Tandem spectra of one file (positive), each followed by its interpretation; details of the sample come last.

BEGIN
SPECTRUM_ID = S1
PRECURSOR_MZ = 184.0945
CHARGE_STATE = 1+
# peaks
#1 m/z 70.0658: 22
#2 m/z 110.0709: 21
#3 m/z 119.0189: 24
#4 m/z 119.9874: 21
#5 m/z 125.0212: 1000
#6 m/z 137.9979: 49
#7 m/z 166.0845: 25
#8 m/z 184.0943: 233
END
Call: Composition C7H15NNaO3+; not identified further. Confidence 0.99. Retention 0.3 min.
Peaks:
- 184.0943: precursor
- 125.0212: C4H6NaO3+ loss of C3H9N
Possible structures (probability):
- 0.27 Carnitine, C[N+](C)(C)CC(O)CC(=O)O as [M+Na]+
- 0.03 C[N+](C)(C)C(CO)CC(=O)[O-] as [M+Na]+ (in silico)
- 0.70 other

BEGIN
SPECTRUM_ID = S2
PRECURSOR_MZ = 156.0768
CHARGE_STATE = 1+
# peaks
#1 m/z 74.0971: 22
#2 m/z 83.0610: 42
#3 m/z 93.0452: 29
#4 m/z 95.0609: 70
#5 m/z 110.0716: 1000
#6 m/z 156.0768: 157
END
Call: [M+H]+ of C6H9N3O2: histidine, NC(Cc1c[nH]cn1)C(=O)O. Likely class: Carboxylic acids and derivatives. Confidence 0.91. Retention 0.4 min.
Peaks:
- 156.0768: precursor
- 110.0716: C5H8N3+ histidine immonium
- 95.0609: C5H7N2+ loss of CH3NO2
- 83.0610: C4H7N2+ (*Cc1c[nH]cn1)
Possible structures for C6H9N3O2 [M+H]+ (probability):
- 0.91 histidine, NC(Cc1c[nH]cn1)C(=O)O
- 0.09 other

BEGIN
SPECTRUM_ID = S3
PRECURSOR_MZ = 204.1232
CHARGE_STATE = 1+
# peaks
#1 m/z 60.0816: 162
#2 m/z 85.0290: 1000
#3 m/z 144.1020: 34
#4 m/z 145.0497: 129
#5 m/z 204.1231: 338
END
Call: Composition C9H18NO4+; not identified further. Confidence 1.00. Retention 0.5 min.
Peaks:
- 204.1231: precursor
- 145.0497: C6H9O4+ loss of C3H9N
- 85.0290: C4H5O2+ loss of C5H13NO2
- 60.0816: C3H10N+ loss of C6H8O4

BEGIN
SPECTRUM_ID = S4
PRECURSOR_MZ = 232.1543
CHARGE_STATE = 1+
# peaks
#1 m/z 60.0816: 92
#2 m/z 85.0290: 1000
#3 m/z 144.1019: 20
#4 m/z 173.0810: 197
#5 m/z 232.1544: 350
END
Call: Composition C11H22NO4+; not identified further. Confidence 1.00. Retention 0.6 min.
Peaks:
- 232.1544: precursor
- 173.0810: C8H13O4+ loss of C3H9N
- 85.0290: C4H5O2+ loss of C7H17NO2
- 60.0816: C3H10N+ loss of C8H12O4

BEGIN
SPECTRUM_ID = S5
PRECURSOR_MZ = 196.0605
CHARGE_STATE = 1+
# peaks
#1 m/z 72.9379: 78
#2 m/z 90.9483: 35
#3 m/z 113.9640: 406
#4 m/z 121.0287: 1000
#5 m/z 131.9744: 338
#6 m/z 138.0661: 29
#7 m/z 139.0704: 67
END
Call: Composition C9H10NO4+; not identified further. Confidence 1.00. Retention 2.5 min.
Peaks:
- 121.0287: C7H5O2+ loss of C2H5NO2

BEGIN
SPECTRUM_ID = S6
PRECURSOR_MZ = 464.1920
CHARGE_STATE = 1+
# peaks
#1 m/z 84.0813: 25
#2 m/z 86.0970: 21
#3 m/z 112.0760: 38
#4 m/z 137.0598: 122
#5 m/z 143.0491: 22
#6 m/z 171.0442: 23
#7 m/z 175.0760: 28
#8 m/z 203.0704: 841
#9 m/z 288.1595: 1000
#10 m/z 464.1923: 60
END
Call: C23H30NO9+; most likely C23H29NO9 as [M+H]+. No structure assigned. Likely class: Organooxygen compounds. Confidence 0.99. Retention 3.7 min.
Peaks:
- 464.1923: precursor
- 288.1595: C17H22NO3+ loss of C6H8O6
- 203.0704: C12H11O3+
- 137.0598: C8H9O2+
Possible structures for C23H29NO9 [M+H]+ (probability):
- 0.21 COc1cc(C=CC=CC(=O)N2CCCCC2)ccc1OC1OC(C(=O)O)C(O)C(O)C1O (in silico)
- 0.03 COc1ccc(C=CC=CC(=O)N2CCCCC2)cc1OC1OC(C(=O)O)C(O)C(O)C1O (in silico)
- 0.76 other

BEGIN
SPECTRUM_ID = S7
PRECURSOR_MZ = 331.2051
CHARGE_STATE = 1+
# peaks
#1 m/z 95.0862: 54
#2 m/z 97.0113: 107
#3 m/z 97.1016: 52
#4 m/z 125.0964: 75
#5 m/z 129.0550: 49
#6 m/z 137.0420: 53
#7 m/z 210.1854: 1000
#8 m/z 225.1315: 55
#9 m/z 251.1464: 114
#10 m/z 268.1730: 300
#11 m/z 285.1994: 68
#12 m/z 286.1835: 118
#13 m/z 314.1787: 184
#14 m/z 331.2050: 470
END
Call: Composition C16H31N2O3S+; not identified further. Confidence 0.96. Retention 3.8 min.
Peaks:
- 331.2050: precursor
- 314.1787: C16H28NO3S+ loss of NH3
- 268.1730: C15H26NOS+ loss of CH5NO2
- 251.1464: C15H23OS+ loss of CH8N2O2
- 225.1315: C13H21OS+ loss of C3H10N2O2
- 210.1854: C13H24NO+ loss of C3H7NO2S
- 137.0420: C8H9S+ loss of C8H22N2O3
- 129.0550: C6H9O3+
- 125.0964: C8H13O+
- 97.1016: C7H13+
- 97.0113: C5H5S+
- 95.0862: C7H11+

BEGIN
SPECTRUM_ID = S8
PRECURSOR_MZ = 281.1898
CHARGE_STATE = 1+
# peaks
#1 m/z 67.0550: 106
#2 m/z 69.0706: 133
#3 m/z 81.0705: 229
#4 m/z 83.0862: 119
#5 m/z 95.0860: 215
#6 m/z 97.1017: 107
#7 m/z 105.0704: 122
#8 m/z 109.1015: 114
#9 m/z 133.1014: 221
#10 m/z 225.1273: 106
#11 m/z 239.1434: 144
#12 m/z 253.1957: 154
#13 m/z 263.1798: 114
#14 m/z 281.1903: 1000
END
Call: Composition C20H25O+; not identified further. Confidence 0.99. Retention 6.0 min.
Peaks:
- 281.1903: precursor
- 263.1798: C20H23+ loss of H2O
- 253.1957: C19H25+ loss of CO
- 239.1434: C17H19O+ loss of C3H6
- 225.1273: C16H17O+ loss of C4H8
- 133.1014: C10H13+ loss of C10H12O
- 109.1015: C8H13+ loss of C12H12O
- 105.0704: C8H9+ loss of C12H16O
- 97.1017: C7H13+ loss of C13H12O
- 95.0860: C7H11+ loss of C13H14O
- 83.0862: C6H11+ loss of C14H14O
- 81.0705: C6H9+
- 69.0706: C5H9+
- 67.0550: C5H7+

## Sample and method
Species: Homo sapiens
Mass spectrometer: Q Exactive
Clinical group: healthy
Method: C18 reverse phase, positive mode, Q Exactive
Extract: methanol-water (4:1)
Material: blood plasma
Data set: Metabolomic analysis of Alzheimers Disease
